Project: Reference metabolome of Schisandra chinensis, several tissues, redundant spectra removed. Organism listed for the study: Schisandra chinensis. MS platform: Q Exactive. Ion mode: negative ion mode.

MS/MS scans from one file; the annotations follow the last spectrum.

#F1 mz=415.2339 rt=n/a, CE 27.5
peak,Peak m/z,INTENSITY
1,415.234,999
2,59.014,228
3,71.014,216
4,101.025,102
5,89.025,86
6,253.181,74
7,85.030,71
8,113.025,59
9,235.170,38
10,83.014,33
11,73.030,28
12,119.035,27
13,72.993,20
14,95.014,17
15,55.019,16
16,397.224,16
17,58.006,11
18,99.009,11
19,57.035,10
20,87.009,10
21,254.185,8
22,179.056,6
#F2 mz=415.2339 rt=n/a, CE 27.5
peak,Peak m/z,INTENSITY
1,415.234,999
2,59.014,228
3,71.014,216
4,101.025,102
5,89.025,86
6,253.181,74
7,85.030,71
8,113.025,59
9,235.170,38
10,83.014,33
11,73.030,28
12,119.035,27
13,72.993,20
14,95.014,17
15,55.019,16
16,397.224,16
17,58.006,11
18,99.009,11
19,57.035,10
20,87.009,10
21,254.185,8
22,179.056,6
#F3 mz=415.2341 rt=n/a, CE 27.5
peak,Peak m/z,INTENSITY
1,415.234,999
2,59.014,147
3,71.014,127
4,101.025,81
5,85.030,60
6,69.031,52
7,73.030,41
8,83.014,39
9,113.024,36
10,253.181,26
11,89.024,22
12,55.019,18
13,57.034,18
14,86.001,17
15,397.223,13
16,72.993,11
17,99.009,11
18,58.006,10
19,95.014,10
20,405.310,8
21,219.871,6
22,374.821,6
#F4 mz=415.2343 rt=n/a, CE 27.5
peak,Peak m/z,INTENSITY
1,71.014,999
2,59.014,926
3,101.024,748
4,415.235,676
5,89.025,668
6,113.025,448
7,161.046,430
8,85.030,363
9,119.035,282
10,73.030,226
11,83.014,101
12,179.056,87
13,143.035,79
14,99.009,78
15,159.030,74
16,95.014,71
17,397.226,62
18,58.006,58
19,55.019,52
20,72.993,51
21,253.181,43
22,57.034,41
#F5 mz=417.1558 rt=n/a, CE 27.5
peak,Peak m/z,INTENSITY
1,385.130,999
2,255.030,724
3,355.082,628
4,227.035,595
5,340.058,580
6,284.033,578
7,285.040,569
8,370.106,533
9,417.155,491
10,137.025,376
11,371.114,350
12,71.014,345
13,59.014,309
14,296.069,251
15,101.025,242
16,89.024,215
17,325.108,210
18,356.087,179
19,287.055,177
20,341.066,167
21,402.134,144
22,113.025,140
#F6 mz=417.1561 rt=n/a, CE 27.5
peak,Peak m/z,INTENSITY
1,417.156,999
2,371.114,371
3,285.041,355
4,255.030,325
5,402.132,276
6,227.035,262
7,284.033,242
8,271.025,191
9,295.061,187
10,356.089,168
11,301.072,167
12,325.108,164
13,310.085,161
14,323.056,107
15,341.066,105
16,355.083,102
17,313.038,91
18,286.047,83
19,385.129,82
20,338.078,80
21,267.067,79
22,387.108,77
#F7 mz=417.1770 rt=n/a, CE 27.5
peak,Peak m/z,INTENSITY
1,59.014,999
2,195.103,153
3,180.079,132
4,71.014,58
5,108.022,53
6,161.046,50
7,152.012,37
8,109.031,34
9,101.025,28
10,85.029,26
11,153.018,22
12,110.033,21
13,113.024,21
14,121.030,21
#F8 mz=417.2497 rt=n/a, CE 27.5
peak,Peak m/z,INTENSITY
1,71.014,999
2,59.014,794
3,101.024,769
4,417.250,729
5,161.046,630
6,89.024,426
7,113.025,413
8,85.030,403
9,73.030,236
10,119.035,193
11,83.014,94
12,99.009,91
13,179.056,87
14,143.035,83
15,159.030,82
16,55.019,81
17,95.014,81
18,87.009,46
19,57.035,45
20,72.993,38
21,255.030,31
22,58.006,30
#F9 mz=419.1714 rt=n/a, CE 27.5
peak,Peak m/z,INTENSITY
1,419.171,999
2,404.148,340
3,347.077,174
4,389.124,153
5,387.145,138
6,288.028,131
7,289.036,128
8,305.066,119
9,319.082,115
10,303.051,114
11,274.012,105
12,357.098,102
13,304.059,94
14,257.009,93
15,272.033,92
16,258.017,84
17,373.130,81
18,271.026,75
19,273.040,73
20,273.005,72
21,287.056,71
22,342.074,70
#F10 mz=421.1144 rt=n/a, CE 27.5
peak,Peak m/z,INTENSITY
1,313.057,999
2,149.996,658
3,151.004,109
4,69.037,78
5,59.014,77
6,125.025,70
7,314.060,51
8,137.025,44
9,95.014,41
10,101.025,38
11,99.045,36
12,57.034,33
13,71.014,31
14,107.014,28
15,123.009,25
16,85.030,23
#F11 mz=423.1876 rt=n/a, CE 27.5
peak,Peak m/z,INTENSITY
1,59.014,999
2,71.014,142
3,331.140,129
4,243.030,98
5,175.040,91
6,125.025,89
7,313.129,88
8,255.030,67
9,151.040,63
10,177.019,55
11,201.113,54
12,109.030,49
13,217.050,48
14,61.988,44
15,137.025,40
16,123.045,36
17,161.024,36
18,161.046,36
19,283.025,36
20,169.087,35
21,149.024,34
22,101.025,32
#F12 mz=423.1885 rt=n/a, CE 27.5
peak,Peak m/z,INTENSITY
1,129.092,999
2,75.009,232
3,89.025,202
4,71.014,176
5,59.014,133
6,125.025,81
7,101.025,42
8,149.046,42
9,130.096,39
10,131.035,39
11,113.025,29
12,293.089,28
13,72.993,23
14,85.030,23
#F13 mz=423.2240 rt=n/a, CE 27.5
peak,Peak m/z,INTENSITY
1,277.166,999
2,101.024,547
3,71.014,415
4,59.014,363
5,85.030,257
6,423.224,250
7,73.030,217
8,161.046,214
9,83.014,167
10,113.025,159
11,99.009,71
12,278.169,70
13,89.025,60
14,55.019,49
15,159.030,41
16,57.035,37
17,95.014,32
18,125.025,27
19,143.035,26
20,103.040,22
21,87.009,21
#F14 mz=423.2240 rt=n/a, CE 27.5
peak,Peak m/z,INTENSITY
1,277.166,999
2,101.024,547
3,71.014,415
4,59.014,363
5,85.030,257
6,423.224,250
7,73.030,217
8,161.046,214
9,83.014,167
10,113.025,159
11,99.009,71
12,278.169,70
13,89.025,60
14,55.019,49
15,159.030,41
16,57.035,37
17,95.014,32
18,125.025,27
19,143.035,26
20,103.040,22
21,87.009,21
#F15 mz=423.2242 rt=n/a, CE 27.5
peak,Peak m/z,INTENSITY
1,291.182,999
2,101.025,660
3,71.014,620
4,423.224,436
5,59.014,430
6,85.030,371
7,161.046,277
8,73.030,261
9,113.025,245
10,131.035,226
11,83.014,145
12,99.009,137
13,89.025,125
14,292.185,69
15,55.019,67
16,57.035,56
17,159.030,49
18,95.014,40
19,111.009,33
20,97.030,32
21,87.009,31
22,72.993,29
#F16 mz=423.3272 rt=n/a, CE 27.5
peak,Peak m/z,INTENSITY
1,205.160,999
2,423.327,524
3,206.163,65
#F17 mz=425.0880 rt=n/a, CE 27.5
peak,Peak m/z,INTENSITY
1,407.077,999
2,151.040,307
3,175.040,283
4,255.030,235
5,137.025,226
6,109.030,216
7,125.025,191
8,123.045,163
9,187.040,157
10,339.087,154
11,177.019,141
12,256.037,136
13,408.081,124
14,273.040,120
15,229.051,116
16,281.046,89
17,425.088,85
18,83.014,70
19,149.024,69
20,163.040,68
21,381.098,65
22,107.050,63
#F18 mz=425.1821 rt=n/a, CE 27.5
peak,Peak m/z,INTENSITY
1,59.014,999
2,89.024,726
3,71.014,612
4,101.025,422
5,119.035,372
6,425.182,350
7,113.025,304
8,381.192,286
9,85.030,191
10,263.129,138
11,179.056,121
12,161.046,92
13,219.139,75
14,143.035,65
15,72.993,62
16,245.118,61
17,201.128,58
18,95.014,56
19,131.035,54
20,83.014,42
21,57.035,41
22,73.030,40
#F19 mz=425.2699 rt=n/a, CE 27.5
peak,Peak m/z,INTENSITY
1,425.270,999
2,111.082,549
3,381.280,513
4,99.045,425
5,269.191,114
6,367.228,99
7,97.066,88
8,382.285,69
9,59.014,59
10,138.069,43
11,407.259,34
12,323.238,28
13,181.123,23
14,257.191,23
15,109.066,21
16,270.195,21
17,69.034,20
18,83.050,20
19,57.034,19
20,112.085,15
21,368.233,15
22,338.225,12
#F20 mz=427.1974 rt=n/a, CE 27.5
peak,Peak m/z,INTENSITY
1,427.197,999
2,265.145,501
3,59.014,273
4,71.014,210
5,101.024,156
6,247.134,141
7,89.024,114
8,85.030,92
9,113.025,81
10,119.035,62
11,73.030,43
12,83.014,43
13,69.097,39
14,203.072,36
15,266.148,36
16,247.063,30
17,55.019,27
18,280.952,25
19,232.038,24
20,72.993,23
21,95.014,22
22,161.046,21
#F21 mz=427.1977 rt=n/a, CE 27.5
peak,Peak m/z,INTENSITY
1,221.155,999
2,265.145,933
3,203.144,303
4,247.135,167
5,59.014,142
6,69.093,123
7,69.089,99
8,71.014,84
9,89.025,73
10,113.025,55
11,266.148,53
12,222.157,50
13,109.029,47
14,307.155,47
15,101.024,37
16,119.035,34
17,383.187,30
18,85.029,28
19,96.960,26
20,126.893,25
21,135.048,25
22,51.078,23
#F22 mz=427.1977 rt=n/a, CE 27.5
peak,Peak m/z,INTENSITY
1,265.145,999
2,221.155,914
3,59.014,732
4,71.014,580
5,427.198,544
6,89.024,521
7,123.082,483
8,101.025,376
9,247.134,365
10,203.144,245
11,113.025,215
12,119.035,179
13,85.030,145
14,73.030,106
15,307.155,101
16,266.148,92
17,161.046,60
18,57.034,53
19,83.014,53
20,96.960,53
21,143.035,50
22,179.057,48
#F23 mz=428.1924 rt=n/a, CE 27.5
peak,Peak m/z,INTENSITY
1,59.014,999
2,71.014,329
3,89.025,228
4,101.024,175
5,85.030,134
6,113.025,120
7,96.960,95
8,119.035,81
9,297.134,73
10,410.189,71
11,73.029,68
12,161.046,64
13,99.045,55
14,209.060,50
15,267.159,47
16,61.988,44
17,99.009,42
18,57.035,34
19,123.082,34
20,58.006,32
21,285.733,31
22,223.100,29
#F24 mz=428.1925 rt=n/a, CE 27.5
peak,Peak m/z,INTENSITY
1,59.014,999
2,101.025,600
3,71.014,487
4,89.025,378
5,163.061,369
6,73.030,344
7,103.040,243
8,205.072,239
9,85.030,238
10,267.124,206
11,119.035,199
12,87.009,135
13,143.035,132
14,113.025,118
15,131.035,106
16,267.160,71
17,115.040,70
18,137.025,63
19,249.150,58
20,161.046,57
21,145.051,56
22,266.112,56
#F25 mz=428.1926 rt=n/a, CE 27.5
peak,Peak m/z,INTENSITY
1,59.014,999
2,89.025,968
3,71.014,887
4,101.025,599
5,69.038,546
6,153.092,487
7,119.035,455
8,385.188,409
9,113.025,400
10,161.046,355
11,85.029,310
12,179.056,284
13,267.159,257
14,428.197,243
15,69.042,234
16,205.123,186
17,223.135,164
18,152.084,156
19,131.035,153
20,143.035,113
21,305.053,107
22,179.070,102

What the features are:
F1 (415.2339): C21H35O8-; most likely C21H36O8 as [M-H]-. No structure assigned. Class: Prenol lipids.
Fragment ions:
- 415.234 precursor
- 397.224 C21H33O7- loss of H2O
- 253.181 C15H25O3-
- 235.170 C15H23O2-
- 119.035 C4H7O4-
- 113.025 C5H5O3-
- 101.025 C4H5O3-
- 99.009 C4H3O3-
- 95.014 C5H3O2-
- 89.025 C3H5O3-
- 87.009 C3H3O3-
- 85.030 C4H5O2-
- 83.014 C4H3O2-
- 73.030 C3H5O2-
- 72.993 C2HO3-
- 71.014 C3H3O2-
- 59.014 C2H3O2-
- 57.035 C3H5O-
- 55.019 C3H3O-
F2 (415.2339): C21H35O8-; most likely C21H36O8 as [M-H]-. No structure assigned. Class: Prenol lipids.
Fragment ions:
- 415.234 precursor
- 397.224 C21H33O7- loss of H2O
- 253.181 C15H25O3-
- 235.170 C15H23O2-
- 119.035 C4H7O4-
- 113.025 C5H5O3-
- 101.025 C4H5O3-
- 99.009 C4H3O3-
- 95.014 C5H3O2-
- 89.025 C3H5O3-
- 87.009 C3H3O3-
- 85.030 C4H5O2-
- 83.014 C4H3O2-
- 73.030 C3H5O2-
- 72.993 C2HO3-
- 71.014 C3H3O2-
- 59.014 C2H3O2-
- 57.035 C3H5O-
- 55.019 C3H3O-
F3 (415.2341): C21H35O8-; most likely C21H36O8 as [M-H]-. No structure assigned.
Fragment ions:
- 415.234 precursor
- 397.223 C21H33O7- loss of H2O
- 253.181 C15H25O3-
- 113.024 C5H5O3-
- 101.025 C4H5O3-
- 99.009 C4H3O3-
- 95.014 C5H3O2-
- 89.024 C3H5O3-
- 85.030 C4H5O2-
- 83.014 C4H3O2-
- 73.030 C3H5O2-
- 72.993 C2HO3-
- 71.014 C3H3O2-
- 59.014 C2H3O2-
- 57.034 C3H5O-
- 55.019 C3H3O-
F4 (415.2343): C21H35O8-; most likely C21H36O8 as [M-H]-. No structure assigned.
Fragment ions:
- 415.235 precursor
- 253.181 C15H25O3-
- 179.056 C6H11O6-
- 161.046 C6H9O5-
- 159.030 C6H7O5-
- 143.035 C6H7O4-
- 119.035 C4H7O4-
- 113.025 C5H5O3-
- 101.024 C4H5O3-
- 99.009 C4H3O3-
- 95.014 C5H3O2-
- 89.025 C3H5O3-
- 85.030 C4H5O2-
- 83.014 C4H3O2-
- 73.030 C3H5O2-
- 72.993 C2HO3-
- 71.014 C3H3O2-
- 59.014 C2H3O2-
- 57.034 C3H5O-
- 55.019 C3H3O-
F5 (417.1558): C22H25O8-; most likely C22H26O8 as [M-H]-. No structure assigned. Confidence 0.99.
Fragment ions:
- 417.155 precursor
- 402.134 C21H22O8-•
- 385.130 C21H21O7- loss of CH4O
- 371.114 C20H19O7- loss of C2H6O
- 370.106 C20H18O7-•
- 355.082 C19H15O7- loss of C3H10O
- 325.108 C19H17O5- loss of C3H8O3
- 296.069 C17H12O5-•
- 285.040 C15H9O6-
- 284.033 C15H8O6-•
- 227.035 C13H7O4-
- 137.025 C7H5O3-
- 113.025 C5H5O3-
- 101.025 C4H5O3-
- 89.024 C3H5O3-
- 71.014 C3H3O2-
- 59.014 C2H3O2-
F6 (417.1561): Tentative composition C22H25O8-. Confidence 0.84.
Fragment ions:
- 417.156 precursor
- 402.132 C21H22O8-•
- 387.108 C20H19O8- loss of C2H6
- 371.114 C20H19O7- loss of C2H6O
- 355.083 C19H15O7- loss of C3H10O
- 325.108 C19H17O5- loss of C3H8O3
- 310.085 C18H14O5-•
- 301.072 C16H13O6-
- 285.041 C15H9O6-
- 284.033 C15H8O6-•
- 267.067 C16H11O4-
- 227.035 C13H7O4-
F7 (417.1770): The ion is C19H29O10-.
Fragment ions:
- 195.103 C11H15O3-
- 180.079 C10H12O3-•
- 161.046 C6H9O5-
- 71.014 C3H3O2-
- 59.014 C2H3O2-
F8 (417.2497): The ion is C21H37O8-.
Fragment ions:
- 417.250 precursor
- 179.056 C6H11O6-
- 161.046 C6H9O5-
- 159.030 C6H7O5-
- 143.035 C6H7O4-
- 119.035 C4H7O4-
- 113.025 C5H5O3-
- 101.024 C4H5O3-
- 99.009 C4H3O3-
- 95.014 C5H3O2-
- 89.024 C3H5O3-
- 87.009 C3H3O3-
- 85.030 C4H5O2-
- 83.014 C4H3O2-
- 73.030 C3H5O2-
- 71.014 C3H3O2-
- 59.014 C2H3O2-
- 57.035 C3H5O-
- 55.019 C3H3O-
F9 (419.1714): The ion is C22H27O8-.
Fragment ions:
- 419.171 precursor
- 404.148 C21H24O8-•
- 389.124 C20H21O8- loss of C2H6
- 387.145 C21H23O7- loss of CH4O
- 373.130 C20H21O7- loss of C2H6O
- 357.098 C19H17O7- loss of C3H10O
- 347.077 C17H15O8- loss of C5H12
- 319.082 C16H15O7-
- 304.059 C15H12O7-•
- 303.051 C15H11O7-
- 289.036 C14H9O7-
- 288.028 C14H8O7-•
- 287.056 C15H11O6-
- 273.040 C14H9O6-
- 272.033 C14H8O6-•
F10 (421.1144): C20H21O10-; most likely C20H22O10 as [M-H]-. No structure assigned.
Fragment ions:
- 313.057 C13H13O9-
- 137.025 C7H5O3-
- 125.025 C6H5O3-
- 95.014 C5H3O2-
- 59.014 C2H3O2-
F11 (423.1876): Tentative composition C18H31O11-. Confidence 0.60.
Fragment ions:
- 331.140 C15H23O8- loss of C3H8O3
- 313.129 C15H21O7-
- 217.050 C12H9O4-
- 201.113 C10H17O4-
- 177.019 C9H5O4-
- 175.040 C10H7O3-
- 151.040 C8H7O3-
- 137.025 C7H5O3-
- 125.025 C6H5O3-
- 109.030 C6H5O2-
- 71.014 C3H3O2-
- 59.014 C2H3O2-
F12 (423.1885): C18H31O11-; most likely C18H32O11 as [M-H]-. No structure assigned.
Chance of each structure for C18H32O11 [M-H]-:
- CCCCCCC(=O)OC1OC(COC2OCC(O)(CO)C2O)C(O)C(O)C1O (in silico) 9%
- CC(=CCOC1OC(COC2OCC(O)(CO)C2O)C(O)C(O)C1O)C(C)(C)O 3%
- other 88%
Fragment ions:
- 149.046 C5H9O5-
- 129.092 C7H13O2-
- 125.025 C6H5O3-
- 101.025 C4H5O3-
- 89.025 C3H5O3-
- 75.009 C2H3O3-
- 71.014 C3H3O2-
- 59.014 C2H3O2-
F13 (423.2240): The ion is C19H35O10-. Confidence 1.00.
Fragment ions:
- 423.224 precursor
- 277.166 C13H25O6-
- 161.046 C6H9O5-
- 159.030 C6H7O5-
- 113.025 C5H5O3-
- 101.024 C4H5O3-
- 99.009 C4H3O3-
- 89.025 C3H5O3-
- 85.030 C4H5O2-
- 83.014 C4H3O2-
- 73.030 C3H5O2-
- 71.014 C3H3O2-
- 59.014 C2H3O2-
- 55.019 C3H3O-
F14 (423.2240): The ion is C19H35O10-.
Fragment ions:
- 423.224 precursor
- 277.166 C13H25O6-
- 161.046 C6H9O5-
- 159.030 C6H7O5-
- 113.025 C5H5O3-
- 101.024 C4H5O3-
- 99.009 C4H3O3-
- 89.025 C3H5O3-
- 85.030 C4H5O2-
- 83.014 C4H3O2-
- 73.030 C3H5O2-
- 71.014 C3H3O2-
- 59.014 C2H3O2-
- 55.019 C3H3O-
F15 (423.2242): The ion is C19H35O10-. Confidence 1.00.
Fragment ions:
- 423.224 precursor
- 291.182 C14H27O6-
- 161.046 C6H9O5-
- 159.030 C6H7O5-
- 131.035 C5H7O4-
- 113.025 C5H5O3-
- 101.025 C4H5O3-
- 99.009 C4H3O3-
- 95.014 C5H3O2-
- 89.025 C3H5O3-
- 85.030 C4H5O2-
- 83.014 C4H3O2-
- 73.030 C3H5O2-
- 71.014 C3H3O2-
- 59.014 C2H3O2-
- 57.035 C3H5O-
- 55.019 C3H3O-
F16 (423.3272): C29H43O2-; most likely C29H44O2 as [M-H]-. No structure assigned. Confidence 0.99.
Chance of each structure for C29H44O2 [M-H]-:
- CC(C)(C)c1cc(Cc2cc(C(C)(C)C)cc(C(C)(C)C)c2O)c(O)c(C(C)(C)C)c1 21%
- Antioxidant 702, CC(C)(C)c1cc(Cc2cc(C(C)(C)C)c(O)c(C(C)(C)C)c2)cc(C(C)(C)C)c1O 8%
- CC(C)(C)CC(C)(C)c1ccc(O)c(Cc2cc(C(C)(C)CC(C)(C)C)ccc2O)c1 8%
- CC(C)(C)c1cc(O)c(Cc2c(O)cc(C(C)(C)C)cc2C(C)(C)C)c(C(C)(C)C)c1 4%
- other 59%
Fragment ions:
- 423.327 precursor
- 205.160 C14H21O-
F17 (425.0880): C22H17O9-; most likely C22H18O9 as [M-H]-. No structure assigned.
Fragment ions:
- 425.088 precursor
- 407.077 C22H15O8- loss of H2O
- 381.098 C21H17O7- loss of CO2
- 339.087 C19H15O6- loss of C3H2O3
- 281.046 C16H9O5-
- 273.040 C14H9O6-
- 256.037 C14H8O5-•
- 229.051 C13H9O4-
- 187.040 C11H7O3-
- 177.019 C9H5O4-
- 175.040 C10H7O3-
- 163.040 C9H7O3-
- 151.040 C8H7O3-
- 149.024 C8H5O3-
- 137.025 C7H5O3-
- 125.025 C6H5O3-
- 123.045 C7H7O2-
- 109.030 C6H5O2-
- 107.050 C7H7O-
- 83.014 C4H3O2-
F18 (425.1821): C21H29O9-; most likely C21H30O9 as [M-H]-. No structure assigned.
Fragment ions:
- 425.182 precursor
- 381.192 C20H29O7- loss of CO2
- 263.129 C15H19O4-
- 219.139 C14H19O2-
- 201.128 C14H17O-
- 179.056 C6H11O6-
- 161.046 C6H9O5-
- 143.035 C6H7O4-
- 131.035 C5H7O4-
- 119.035 C4H7O4-
- 113.025 C5H5O3-
- 101.025 C4H5O3-
- 95.014 C5H3O2-
- 89.024 C3H5O3-
- 85.030 C4H5O2-
- 83.014 C4H3O2-
- 73.030 C3H5O2-
- 72.993 C2HO3-
- 71.014 C3H3O2-
- 59.014 C2H3O2-
- 57.035 C3H5O-
F19 (425.2699): The ion is C27H37O4-.
Fragment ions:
- 425.270 precursor
- 407.259 C27H35O3- loss of H2O
- 381.280 C26H37O2- loss of CO2
- 367.228 C24H31O3- loss of C3H6O
- 323.238 C23H31O-
- 269.191 C19H25O-
- 257.191 C18H25O-
- 181.123 C11H17O2-
- 111.082 C7H11O-
- 99.045 C5H7O2-
- 97.066 C6H9O-
- 59.014 C2H3O2-
F20 (427.1974): Formula C21H32O9 ([M-H]-), rings plus double bonds: 6. No structure assigned.
Fragment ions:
- 427.197 precursor
- 265.145 C15H21O4-
- 247.134 C15H19O3-
- 203.072 C12H11O3-
- 161.046 C6H9O5-
- 119.035 C4H7O4-
- 113.025 C5H5O3-
- 101.024 C4H5O3-
- 95.014 C5H3O2-
- 89.024 C3H5O3-
- 85.030 C4H5O2-
- 83.014 C4H3O2-
- 73.030 C3H5O2-
- 72.993 C2HO3-
- 71.014 C3H3O2-
- 59.014 C2H3O2-
- 55.019 C3H3O-
F21 (427.1977): C21H31O9-; most likely C21H32O9 as [M-H]-. No structure assigned.
Fragment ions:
- 307.155 C17H23O5-
- 265.145 C15H21O4-
- 247.135 C15H19O3-
- 221.155 C14H21O2-
- 203.144 C14H19O-
- 113.025 C5H5O3-
- 109.029 C6H5O2-
- 89.025 C3H5O3-
- 71.014 C3H3O2-
- 59.014 C2H3O2-
F22 (427.1977): C21H31O9-; most likely C21H32O9 as [M-H]-. No structure assigned. Confidence 0.95.
Fragment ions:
- 427.198 precursor
- 307.155 C17H23O5-
- 265.145 C15H21O4-
- 247.134 C15H19O3-
- 221.155 C14H21O2-
- 203.144 C14H19O-
- 179.057 C6H11O6-
- 161.046 C6H9O5-
- 143.035 C6H7O4-
- 123.082 C8H11O-
- 119.035 C4H7O4-
- 113.025 C5H5O3-
- 101.025 C4H5O3-
- 89.024 C3H5O3-
- 85.030 C4H5O2-
- 83.014 C4H3O2-
- 73.030 C3H5O2-
- 71.014 C3H3O2-
- 59.014 C2H3O2-
- 57.034 C3H5O-
F23 (428.1924): The ion is C20H30NO9-.
Fragment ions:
- 297.134 C15H21O6-
- 161.046 C6H9O5-
- 119.035 C4H7O4-
- 113.025 C5H5O3-
- 101.024 C4H5O3-
- 99.045 C5H7O2-
- 99.009 C4H3O3-
- 89.025 C3H5O3-
- 85.030 C4H5O2-
- 73.029 C3H5O2-
- 71.014 C3H3O2-
- 59.014 C2H3O2-
F24 (428.1925): The ion is C20H30NO9-. Confidence 0.95.
Fragment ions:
- 267.160 C15H23O4-
- 267.124 C14H19O5-
- 249.150 C15H21O3-
- 205.072 C8H13O6-
- 163.061 C6H11O5-
- 161.046 C6H9O5-
- 145.051 C6H9O4-
- 143.035 C6H7O4-
- 137.025 C7H5O3-
- 131.035 C5H7O4-
- 119.035 C4H7O4-
- 115.040 C5H7O3-
- 113.025 C5H5O3-
- 103.040 C4H7O3-
- 101.025 C4H5O3-
- 89.025 C3H5O3-
- 87.009 C3H3O3-
- 85.030 C4H5O2-
- 73.030 C3H5O2-
- 71.014 C3H3O2-
- 59.014 C2H3O2-
F25 (428.1926): The ion is C20H30NO9-. Confidence 0.95.
Fragment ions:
- 428.197 precursor
- 385.188 C19H29O8- loss of HNCO
- 223.135 C13H19O3-
- 205.123 C13H17O2-
- 179.056 C6H11O6-
- 161.046 C6H9O5-
- 153.092 C9H13O2-
- 152.084 C9H12O2-•
- 143.035 C6H7O4-
- 131.035 C5H7O4-
- 119.035 C4H7O4-
- 113.025 C5H5O3-
- 101.025 C4H5O3-
- 89.025 C3H5O3-
- 85.029 C4H5O2-
- 71.014 C3H3O2-
- 59.014 C2H3O2-
